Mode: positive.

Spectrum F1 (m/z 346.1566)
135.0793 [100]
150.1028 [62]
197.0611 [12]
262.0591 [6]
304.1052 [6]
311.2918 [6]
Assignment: Unassigned. RT = 5.6 min

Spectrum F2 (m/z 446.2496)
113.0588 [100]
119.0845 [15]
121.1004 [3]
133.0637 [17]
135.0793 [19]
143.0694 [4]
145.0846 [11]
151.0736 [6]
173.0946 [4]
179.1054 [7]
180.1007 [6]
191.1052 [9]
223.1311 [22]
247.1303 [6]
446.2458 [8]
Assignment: C25H36NO6+; most likely C25H32O6 as [M+NH4]+. No structure assigned. RT = 5.0 min.
Peak formulas, by exact mass: m/z 113.0588 C6H9O2+; m/z 119.0845 C9H11+; m/z 133.0637 C9H9O+; m/z 135.0793 C9H11O+; m/z 145.0846 C7H13O3+; m/z 151.0736 C9H11O2+; m/z 173.0946 C12H13O+; m/z 179.1054 C11H15O2+; m/z 180.1007 C10H14NO2+; m/z 191.1052 C12H15O2+; m/z 223.1311 C13H19O3+; m/z 247.1303 C15H19O3+ (C10H17NO3 lost); m/z 446.2458 C25H36NO6+ precursor
Structure candidates for C25H32O6 [M+NH4]+, most likely first: C=C(C)C(=O)OCCOCCOc1ccc(C(C)(C)c2ccc(OCCO)cc2)cc1: 0.17; C=C(C)C(=O)OCCOc1ccc(C(C)(C)c2ccc(OCCOCCO)cc2)cc1 (in silico): 0.15; other: 0.68

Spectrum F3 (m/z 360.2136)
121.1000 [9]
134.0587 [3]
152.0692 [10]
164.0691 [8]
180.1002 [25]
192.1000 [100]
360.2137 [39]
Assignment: Composition C21H30NO4+; not identified further. RT = 5.3 min.
Peak formulas, by exact mass: m/z 121.1000 C9H13+; m/z 152.0692 C8H10NO2+; m/z 164.0691 C9H10NO2+ (C12H20O2 lost); m/z 180.1002 C10H14NO2+ (C11H16O2 lost); m/z 192.1000 C11H14NO2+ (C10H16O2 lost); m/z 360.2137 C21H30NO4+ precursor

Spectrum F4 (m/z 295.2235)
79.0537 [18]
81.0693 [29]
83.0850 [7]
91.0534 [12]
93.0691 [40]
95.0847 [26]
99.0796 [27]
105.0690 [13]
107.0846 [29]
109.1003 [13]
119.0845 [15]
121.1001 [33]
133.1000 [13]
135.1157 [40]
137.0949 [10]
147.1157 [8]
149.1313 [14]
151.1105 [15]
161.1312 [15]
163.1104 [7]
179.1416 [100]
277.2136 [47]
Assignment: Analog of FA 18:4; mass difference +18.0106, +H2O. Ion formula C18H31O3+. Reads as water added: a hydrated form, or a less dehydrated ion of the same compound. The link is tentative. RT = 5.3 min.
Peak formulas, by exact mass: m/z 79.0537 C6H7+; m/z 81.0693 C6H9+; m/z 83.0850 C6H11+; m/z 91.0534 C7H7+; m/z 93.0691 C7H9+; m/z 95.0847 C7H11+; m/z 99.0796 C6H11O+ (C12H20O2 lost); m/z 105.0690 C8H9+ (C10H22O3 lost); m/z 107.0846 C8H11+ (C10H20O3 lost); m/z 109.1003 C8H13+ (C10H18O3 lost); m/z 119.0845 C9H11+ (C9H20O3 lost); m/z 121.1001 C9H13+ (C9H18O3 lost); m/z 133.1000 C10H13+ (C8H18O3 lost); m/z 135.1157 C10H15+ (C8H16O3 lost); m/z 137.0949 C9H13O+ (C9H18O2 lost); m/z 147.1157 C11H15+ (C7H16O3 lost); m/z 149.1313 C11H17+ (C7H14O3 lost); m/z 151.1105 C10H15O+ (C8H16O2 lost); m/z 161.1312 C12H17+ (C6H14O3 lost); m/z 163.1104 C11H15O+ (C7H16O2 lost); m/z 179.1416 C12H19O+ (C6H12O2 lost); m/z 277.2136 C18H29O2+ (H2O lost)

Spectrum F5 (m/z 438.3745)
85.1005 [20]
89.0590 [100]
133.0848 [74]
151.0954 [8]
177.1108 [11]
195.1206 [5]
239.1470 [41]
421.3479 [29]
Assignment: C23H52NO6+; most likely C23H48O6 as [M+NH4]+. No structure assigned. RT = 5.9 min.
Peak formulas, by exact mass: m/z 85.1005 C6H13+; m/z 151.0954 C6H15O4+; m/z 195.1206 C8H19O5+; m/z 239.1470 C10H23O6+ (C13H29N lost); m/z 421.3479 C23H49O6+ (NH3 lost)
Structure candidates for C23H48O6 [M+NH4]+, most likely first: 2-[2-[2-[2-(2-tridecoxyethoxy)ethoxy]ethoxy]ethoxy]ethanol, CCCCCCCCCCCCCOCCOCCOCCOCCOCCO: 0.30; other: 0.70

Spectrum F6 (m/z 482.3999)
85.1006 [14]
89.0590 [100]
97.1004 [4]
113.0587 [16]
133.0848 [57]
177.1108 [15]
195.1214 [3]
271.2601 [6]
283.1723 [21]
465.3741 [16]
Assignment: C25H56NO7+; most likely C25H52O7 as [M+NH4]+. No structure assigned. Likely class: Organooxygen compounds. RT = 6.1 min.
Peak formulas, by exact mass: m/z 85.1006 C6H13+; m/z 113.0587 C6H9O2+; m/z 283.1723 C12H27O7+ (C13H29N lost); m/z 465.3741 C25H53O7+ (NH3 lost)
Structure candidates for C25H52O7 [M+NH4]+, most likely first: CCCCCCCCCCCCCOCCOCCOCCOCCOCCOCCO: 0.30; CC(C)CCCCCCCCCCOCCOCCOCCOCCOCCOCCO: 0.12; other: 0.58

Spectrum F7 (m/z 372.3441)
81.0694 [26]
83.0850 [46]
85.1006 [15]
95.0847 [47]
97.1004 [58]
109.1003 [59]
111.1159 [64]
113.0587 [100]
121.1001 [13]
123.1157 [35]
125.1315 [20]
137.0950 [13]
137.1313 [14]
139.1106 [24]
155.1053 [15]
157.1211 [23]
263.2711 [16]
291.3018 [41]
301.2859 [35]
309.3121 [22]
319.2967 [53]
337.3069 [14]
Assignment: C22H46NO3+; most likely C22H42O3 as [M+NH4]+. No structure assigned. RT = 6.7 min.
Peak formulas, by exact mass: m/z 81.0694 C6H9+; m/z 83.0850 C6H11+; m/z 85.1006 C6H13+; m/z 95.0847 C7H11+; m/z 97.1004 C7H13+; m/z 109.1003 C8H13+; m/z 111.1159 C8H15+; m/z 113.0587 C6H9O2+; m/z 121.1001 C9H13+; m/z 123.1157 C9H15+; m/z 125.1315 C9H17+; m/z 137.0950 C9H13O+; m/z 137.1313 C10H17+; m/z 139.1106 C9H15O+; m/z 155.1053 C9H15O2+; m/z 157.1211 C9H17O2+; m/z 263.2711 C19H35+ (C3H11NO3 lost); m/z 291.3018 C21H39+ (CH7NO3 lost); m/z 301.2859 C22H37+ (H9NO3 lost); m/z 309.3121 C21H41O+ (CH5NO2 lost); m/z 319.2967 C22H39O+ (2 H2O + NH3 lost); m/z 337.3069 C22H41O2+ (H2O + NH3 lost)

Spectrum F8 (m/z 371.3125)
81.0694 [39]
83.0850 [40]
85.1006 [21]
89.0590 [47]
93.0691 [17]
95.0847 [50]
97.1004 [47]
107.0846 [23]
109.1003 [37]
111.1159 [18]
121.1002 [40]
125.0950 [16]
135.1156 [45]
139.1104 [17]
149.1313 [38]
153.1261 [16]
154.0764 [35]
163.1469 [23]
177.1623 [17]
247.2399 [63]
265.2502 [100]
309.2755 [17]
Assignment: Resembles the [M+H]+ spectrum of MG 18:1 (m/z 357.2999); the precursor differs by +CH2. That gives C22H42O4 ([M+H]+). The formula is firmer than the structure. RT = 6.8 min.
Peak formulas, by exact mass: m/z 81.0694 C6H9+; m/z 83.0850 C6H11+; m/z 85.1006 C6H13+; m/z 93.0691 C7H9+; m/z 95.0847 C7H11+; m/z 97.1004 C7H13+; m/z 107.0846 C8H11+; m/z 109.1003 C8H13+; m/z 111.1159 C8H15+; m/z 121.1002 C9H13+; m/z 125.0950 C8H13O+; m/z 135.1156 C10H15+; m/z 139.1104 C9H15O+; m/z 149.1313 C11H17+; m/z 153.1261 C10H17O+; m/z 163.1469 C12H19+; m/z 177.1623 C13H21+ (C9H22O4 lost); m/z 265.2502 C18H33O+ (C4H10O3 lost)

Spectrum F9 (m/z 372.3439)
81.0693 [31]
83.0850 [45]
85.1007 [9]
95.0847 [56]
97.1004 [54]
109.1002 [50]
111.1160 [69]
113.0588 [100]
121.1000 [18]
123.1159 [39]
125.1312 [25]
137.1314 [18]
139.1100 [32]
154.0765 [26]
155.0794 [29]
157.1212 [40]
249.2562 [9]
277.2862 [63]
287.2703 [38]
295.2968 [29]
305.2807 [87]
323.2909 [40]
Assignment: C22H46NO3+; most likely C22H42O3 as [M+NH4]+. No structure assigned. RT = 6.6 min.
Peak formulas, by exact mass: m/z 81.0693 C6H9+; m/z 83.0850 C6H11+; m/z 85.1007 C6H13+; m/z 95.0847 C7H11+; m/z 97.1004 C7H13+; m/z 109.1002 C8H13+; m/z 111.1160 C8H15+; m/z 113.0588 C6H9O2+; m/z 121.1000 C9H13+; m/z 123.1159 C9H15+; m/z 125.1312 C9H17+; m/z 137.1314 C10H17+; m/z 139.1100 C9H15O+; m/z 157.1212 C9H17O2+; m/z 277.2862 C20H37+ (C2H9NO3 lost); m/z 287.2703 C21H35+ (CH11NO3 lost); m/z 295.2968 C20H39O+ (C2H7NO2 lost); m/z 305.2807 C21H37O+ (CH9NO2 lost); m/z 323.2909 C21H39O2+ (CH7NO lost)

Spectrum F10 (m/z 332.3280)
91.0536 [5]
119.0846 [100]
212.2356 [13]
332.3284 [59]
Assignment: Composition C23H42N+; not identified further. RT = 5.5 min.
Peak formulas, by exact mass: m/z 91.0536 C7H7+; m/z 119.0846 C9H11+; m/z 212.2356 C14H30N+ (C9H12 lost); m/z 332.3284 C23H42N+ precursor

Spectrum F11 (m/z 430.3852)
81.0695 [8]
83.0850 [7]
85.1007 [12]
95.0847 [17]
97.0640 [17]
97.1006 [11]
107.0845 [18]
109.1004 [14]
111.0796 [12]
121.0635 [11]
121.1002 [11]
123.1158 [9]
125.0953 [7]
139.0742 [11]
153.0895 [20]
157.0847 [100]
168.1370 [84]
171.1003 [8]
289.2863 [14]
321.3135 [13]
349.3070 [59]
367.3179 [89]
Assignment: Composition C25H52NO4+; not identified further. RT = 6.9 min.
Peak formulas, by exact mass: m/z 81.0695 C6H9+; m/z 83.0850 C6H11+; m/z 85.1007 C6H13+; m/z 95.0847 C7H11+; m/z 97.0640 C6H9O+; m/z 97.1006 C7H13+; m/z 107.0845 C8H11+; m/z 109.1004 C8H13+; m/z 111.0796 C7H11O+; m/z 121.0635 C8H9O+; m/z 121.1002 C9H13+; m/z 123.1158 C9H15+; m/z 125.0953 C8H13O+; m/z 139.0742 C8H11O2+; m/z 153.0895 C9H13O2+; m/z 157.0847 C8H13O3+; m/z 168.1370 C10H18NO+; m/z 171.1003 C9H15O3+; m/z 321.3135 C22H41O+ (C3H11NO3 lost); m/z 349.3070 C23H41O2+ (C2H11NO2 lost); m/z 367.3179 C23H43O3+ (C2H9NO lost)

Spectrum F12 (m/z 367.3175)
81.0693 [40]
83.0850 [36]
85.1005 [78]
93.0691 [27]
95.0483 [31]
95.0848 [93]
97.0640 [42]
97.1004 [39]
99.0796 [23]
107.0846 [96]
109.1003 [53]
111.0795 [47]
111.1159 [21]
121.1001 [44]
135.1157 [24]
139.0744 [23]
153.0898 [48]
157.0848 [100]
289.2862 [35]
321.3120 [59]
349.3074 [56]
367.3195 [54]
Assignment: Composition C23H43O3+; not identified further. RT = 6.9 min.
Peak formulas, by exact mass: m/z 81.0693 C6H9+; m/z 83.0850 C6H11+; m/z 85.1005 C6H13+; m/z 93.0691 C7H9+; m/z 95.0483 C6H7O+; m/z 95.0848 C7H11+; m/z 97.0640 C6H9O+; m/z 97.1004 C7H13+; m/z 99.0796 C6H11O+; m/z 107.0846 C8H11+; m/z 109.1003 C8H13+; m/z 111.0795 C7H11O+; m/z 111.1159 C8H15+; m/z 121.1001 C9H13+; m/z 135.1157 C10H15+; m/z 139.0744 C8H11O2+; m/z 153.0898 C9H13O2+; m/z 157.0848 C8H13O3+; m/z 289.2862 C21H37+ (C2H6O3 lost); m/z 321.3120 C22H41O+ (CH2O2 lost); m/z 349.3074 C23H41O2+ (H2O lost); m/z 367.3195 C23H43O3+ precursor

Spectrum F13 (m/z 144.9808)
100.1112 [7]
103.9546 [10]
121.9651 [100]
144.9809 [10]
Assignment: No confident match or formula. RT = 6.0 min

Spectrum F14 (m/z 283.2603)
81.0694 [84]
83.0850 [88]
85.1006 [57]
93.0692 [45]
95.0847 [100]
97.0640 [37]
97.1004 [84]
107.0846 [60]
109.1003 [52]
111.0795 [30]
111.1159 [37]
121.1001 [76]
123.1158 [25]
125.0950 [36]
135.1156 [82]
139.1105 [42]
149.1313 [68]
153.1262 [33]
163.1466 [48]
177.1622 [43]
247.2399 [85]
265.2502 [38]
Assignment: Composition C18H35O2+; not identified further. RT = 6.8 min.
Peak formulas, by exact mass: m/z 81.0694 C6H9+; m/z 83.0850 C6H11+; m/z 85.1006 C6H13+ (C12H22O2 lost); m/z 93.0692 C7H9+ (C11H26O2 lost); m/z 95.0847 C7H11+ (C11H24O2 lost); m/z 97.0640 C6H9O+ (C12H26O lost); m/z 97.1004 C7H13+ (C11H22O2 lost); m/z 107.0846 C8H11+ (C10H24O2 lost); m/z 109.1003 C8H13+ (C10H22O2 lost); m/z 111.0795 C7H11O+ (C11H24O lost); m/z 111.1159 C8H15+ (C10H20O2 lost); m/z 121.1001 C9H13+ (C9H22O2 lost); m/z 123.1158 C9H15+ (C9H20O2 lost); m/z 125.0950 C8H13O+ (C10H22O lost); m/z 135.1156 C10H15+ (C8H20O2 lost); m/z 139.1105 C9H15O+ (C9H20O lost); m/z 149.1313 C11H17+ (C7H18O2 lost); m/z 153.1262 C10H17O+ (C8H18O lost); m/z 247.2399 C18H31+ (2 H2O lost); m/z 265.2502 C18H33O+ (H2O lost)

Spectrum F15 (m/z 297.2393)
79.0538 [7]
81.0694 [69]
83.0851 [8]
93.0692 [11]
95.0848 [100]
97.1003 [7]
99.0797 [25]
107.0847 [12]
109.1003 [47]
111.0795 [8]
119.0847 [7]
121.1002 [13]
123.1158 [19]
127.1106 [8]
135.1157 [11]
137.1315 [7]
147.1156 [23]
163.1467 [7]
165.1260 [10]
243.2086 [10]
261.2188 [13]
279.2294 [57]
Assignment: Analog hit: FA 18:2 | [M+H-H2O]+ | delta +34.0055 | +H2O2. Ion formula C18H33O3+. Suggests two hydroxyls across a double bond. Treat the relationship as a lead only. RT = 5.5 min.
Peak formulas, by exact mass: m/z 79.0538 C6H7+; m/z 81.0694 C6H9+; m/z 83.0851 C6H11+; m/z 93.0692 C7H9+; m/z 95.0848 C7H11+; m/z 97.1003 C7H13+; m/z 99.0797 C6H11O+ (C12H22O2 lost); m/z 107.0847 C8H11+ (C10H22O3 lost); m/z 109.1003 C8H13+ (C10H20O3 lost); m/z 111.0795 C7H11O+ (C11H22O2 lost); m/z 119.0847 C9H11+ (C9H22O3 lost); m/z 121.1002 C9H13+ (C9H20O3 lost); m/z 123.1158 C9H15+ (C9H18O3 lost); m/z 127.1106 C8H15O+ (C10H18O2 lost); m/z 135.1157 C10H15+ (C8H18O3 lost); m/z 137.1315 C10H17+ (C8H16O3 lost); m/z 147.1156 C11H15+ (C7H18O3 lost); m/z 163.1467 C12H19+ (C6H14O3 lost); m/z 279.2294 C18H31O2+ (H2O lost)

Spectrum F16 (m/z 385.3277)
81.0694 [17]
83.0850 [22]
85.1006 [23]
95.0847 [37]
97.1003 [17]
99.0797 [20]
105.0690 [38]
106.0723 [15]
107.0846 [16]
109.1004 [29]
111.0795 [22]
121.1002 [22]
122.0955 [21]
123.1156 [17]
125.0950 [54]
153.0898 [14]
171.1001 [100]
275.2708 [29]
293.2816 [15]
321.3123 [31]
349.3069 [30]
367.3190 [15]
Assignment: C23H45O4+; most likely C23H44O4 as [M+H]+. No structure assigned. RT = 6.8 min.
Peak formulas, by exact mass: m/z 81.0694 C6H9+; m/z 83.0850 C6H11+; m/z 85.1006 C6H13+; m/z 95.0847 C7H11+; m/z 97.1003 C7H13+; m/z 99.0797 C6H11O+; m/z 105.0690 C8H9+; m/z 107.0846 C8H11+; m/z 109.1004 C8H13+; m/z 111.0795 C7H11O+; m/z 121.1002 C9H13+; m/z 123.1156 C9H15+; m/z 125.0950 C8H13O+; m/z 153.0898 C9H13O2+; m/z 171.1001 C9H15O3+; m/z 275.2708 C20H35+ (C3H10O4 lost); m/z 293.2816 C20H37O+ (C3H8O3 lost); m/z 321.3123 C22H41O+ (CH2O2 + H2O lost); m/z 349.3069 C23H41O2+ (2 H2O lost); m/z 367.3190 C23H43O3+ (H2O lost)

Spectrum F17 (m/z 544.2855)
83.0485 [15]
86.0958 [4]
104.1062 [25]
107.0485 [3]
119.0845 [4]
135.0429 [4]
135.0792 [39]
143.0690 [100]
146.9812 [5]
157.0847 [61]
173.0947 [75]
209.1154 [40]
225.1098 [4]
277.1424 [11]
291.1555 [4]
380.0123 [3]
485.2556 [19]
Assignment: Composition C30H42NO8+; not identified further. RT = 5.2 min.
Peak formulas, by exact mass: m/z 83.0485 C5H7O+; m/z 135.0792 C9H11O+; m/z 143.0690 C7H11O3+; m/z 157.0847 C8H13O3+; m/z 173.0947 C12H13O+; m/z 209.1154 C12H17O3+; m/z 225.1098 C12H17O4+

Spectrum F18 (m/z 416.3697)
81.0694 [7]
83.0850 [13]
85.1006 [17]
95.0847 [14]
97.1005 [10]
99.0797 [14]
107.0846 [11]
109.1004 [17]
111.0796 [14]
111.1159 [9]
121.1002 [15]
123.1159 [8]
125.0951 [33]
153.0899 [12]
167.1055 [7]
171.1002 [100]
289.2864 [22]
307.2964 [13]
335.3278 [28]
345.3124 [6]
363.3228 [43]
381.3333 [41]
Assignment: C24H50NO4+; most likely C24H46O4 as [M+NH4]+. No structure assigned. RT = 7.1 min.
Peak formulas, by exact mass: m/z 81.0694 C6H9+; m/z 83.0850 C6H11+; m/z 85.1006 C6H13+; m/z 95.0847 C7H11+; m/z 97.1005 C7H13+; m/z 99.0797 C6H11O+; m/z 107.0846 C8H11+; m/z 109.1004 C8H13+; m/z 111.0796 C7H11O+; m/z 111.1159 C8H15+; m/z 121.1002 C9H13+; m/z 123.1159 C9H15+; m/z 125.0951 C8H13O+; m/z 153.0899 C9H13O2+; m/z 167.1055 C10H15O2+; m/z 171.1002 C9H15O3+; m/z 289.2864 C21H37+ (C3H13NO4 lost); m/z 307.2964 C21H39O+ (C3H11NO3 lost); m/z 335.3278 C23H43O+ (CH7NO3 lost); m/z 345.3124 C24H41O+ (H9NO3 lost); m/z 363.3228 C24H43O2+ (2 H2O + NH3 lost); m/z 381.3333 C24H45O3+ (H2O + NH3 lost)

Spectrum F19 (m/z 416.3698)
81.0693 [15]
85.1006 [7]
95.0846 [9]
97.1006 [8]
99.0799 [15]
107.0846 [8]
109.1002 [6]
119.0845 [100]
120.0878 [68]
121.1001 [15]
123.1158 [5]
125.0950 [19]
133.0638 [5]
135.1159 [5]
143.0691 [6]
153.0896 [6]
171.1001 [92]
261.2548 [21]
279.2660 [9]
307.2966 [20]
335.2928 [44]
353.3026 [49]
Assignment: C24H50NO4+; most likely C24H46O4 as [M+NH4]+. No structure assigned. RT = 6.6 min.
Peak formulas, by exact mass: m/z 81.0693 C6H9+; m/z 85.1006 C6H13+; m/z 95.0846 C7H11+; m/z 97.1006 C7H13+; m/z 99.0799 C6H11O+; m/z 107.0846 C8H11+; m/z 109.1002 C8H13+; m/z 119.0845 C9H11+; m/z 121.1001 C9H13+; m/z 123.1158 C9H15+; m/z 125.0950 C8H13O+; m/z 133.0638 C9H9O+; m/z 135.1159 C10H15+; m/z 143.0691 C7H11O3+; m/z 153.0896 C9H13O2+; m/z 171.1001 C9H15O3+; m/z 307.2966 C21H39O+ (C3H11NO3 lost); m/z 335.2928 C22H39O2+ (C2H11NO2 lost); m/z 353.3026 C22H41O3+ (C2H9NO lost)

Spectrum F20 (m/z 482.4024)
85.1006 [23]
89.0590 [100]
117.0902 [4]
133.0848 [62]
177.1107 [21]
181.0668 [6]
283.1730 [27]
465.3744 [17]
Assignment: C25H56NO7+; most likely C25H52O7 as [M+NH4]+. No structure assigned. RT = 5.9 min.
Peak formulas, by exact mass: m/z 85.1006 C6H13+; m/z 117.0902 C6H13O2+; m/z 283.1730 C12H27O7+ (C13H29N lost); m/z 465.3744 C25H53O7+ (NH3 lost)
Structure candidates for C25H52O7 [M+NH4]+, most likely first: CCCCCCCCCCCCCOCCOCCOCCOCCOCCOCCO: 0.30; CC(C)CCCCCCCCCCOCCOCCOCCOCCOCCOCCO: 0.09; other: 0.61

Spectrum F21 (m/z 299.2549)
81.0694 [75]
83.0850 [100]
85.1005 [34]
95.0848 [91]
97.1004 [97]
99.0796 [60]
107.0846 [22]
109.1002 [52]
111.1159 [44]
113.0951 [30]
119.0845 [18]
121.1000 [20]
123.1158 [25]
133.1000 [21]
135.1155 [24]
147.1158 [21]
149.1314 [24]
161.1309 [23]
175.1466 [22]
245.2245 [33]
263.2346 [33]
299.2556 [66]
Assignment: Composition C18H35O3+; not identified further. RT = 5.7 min.
Peak formulas, by exact mass: m/z 81.0694 C6H9+; m/z 83.0850 C6H11+; m/z 85.1005 C6H13+; m/z 95.0848 C7H11+; m/z 97.1004 C7H13+; m/z 99.0796 C6H11O+; m/z 107.0846 C8H11+ (C10H24O3 lost); m/z 109.1002 C8H13+ (C10H22O3 lost); m/z 111.1159 C8H15+ (C10H20O3 lost); m/z 113.0951 C7H13O+ (C11H22O2 lost); m/z 119.0845 C9H11+ (C9H24O3 lost); m/z 121.1000 C9H13+ (C9H22O3 lost); m/z 123.1158 C9H15+ (C9H20O3 lost); m/z 133.1000 C10H13+ (C8H22O3 lost); m/z 135.1155 C10H15+ (C8H20O3 lost); m/z 147.1158 C11H15+ (C7H20O3 lost); m/z 149.1314 C11H17+ (C7H18O3 lost); m/z 161.1309 C12H17+ (C6H18O3 lost); m/z 245.2245 C18H29+ (3 H2O lost); m/z 263.2346 C18H31O+ (2 H2O lost); m/z 299.2556 C18H35O3+ precursor

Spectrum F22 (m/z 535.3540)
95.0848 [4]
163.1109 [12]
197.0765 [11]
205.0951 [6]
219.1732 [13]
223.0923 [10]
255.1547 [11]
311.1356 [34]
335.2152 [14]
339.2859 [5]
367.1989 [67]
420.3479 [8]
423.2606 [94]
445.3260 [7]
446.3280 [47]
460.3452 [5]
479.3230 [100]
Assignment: Unknown. RT = 6.8 min

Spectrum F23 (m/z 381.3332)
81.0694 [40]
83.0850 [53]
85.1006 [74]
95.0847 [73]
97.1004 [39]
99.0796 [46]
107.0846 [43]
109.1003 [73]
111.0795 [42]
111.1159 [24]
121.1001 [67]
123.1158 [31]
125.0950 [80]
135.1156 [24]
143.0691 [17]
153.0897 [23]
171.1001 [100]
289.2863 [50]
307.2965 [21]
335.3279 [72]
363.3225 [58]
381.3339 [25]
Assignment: Composition C24H45O3+; not identified further. RT = 7.0 min.
Peak formulas, by exact mass: m/z 81.0694 C6H9+; m/z 83.0850 C6H11+; m/z 85.1006 C6H13+; m/z 95.0847 C7H11+; m/z 97.1004 C7H13+; m/z 99.0796 C6H11O+; m/z 107.0846 C8H11+; m/z 109.1003 C8H13+; m/z 111.0795 C7H11O+; m/z 111.1159 C8H15+; m/z 121.1001 C9H13+; m/z 123.1158 C9H15+; m/z 125.0950 C8H13O+; m/z 135.1156 C10H15+; m/z 143.0691 C7H11O3+; m/z 153.0897 C9H13O2+; m/z 171.1001 C9H15O3+; m/z 289.2863 C21H37+ (C3H8O3 lost); m/z 307.2965 C21H39O+ (C3H6O2 lost); m/z 335.3279 C23H43O+ (CH2O2 lost); m/z 363.3225 C24H43O2+ (H2O lost); m/z 381.3339 C24H45O3+ precursor

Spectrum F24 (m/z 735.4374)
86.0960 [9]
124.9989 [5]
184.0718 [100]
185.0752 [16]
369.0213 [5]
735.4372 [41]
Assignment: No confident match or formula. RT = 6.9 min

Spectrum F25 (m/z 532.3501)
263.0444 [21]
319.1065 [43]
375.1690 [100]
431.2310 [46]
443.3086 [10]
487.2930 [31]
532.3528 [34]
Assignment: Unknown. RT = 6.3 min

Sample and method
Organism: Homo sapiens
Mass spectrometer: Q Exactive
Extract: methanol-water (1:1)
Clinical group: no disease reported
Method: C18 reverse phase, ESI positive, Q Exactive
Material: tooth powder
Title: phase2 1000 teeth
Tags: Teeth, Stains
MassIVE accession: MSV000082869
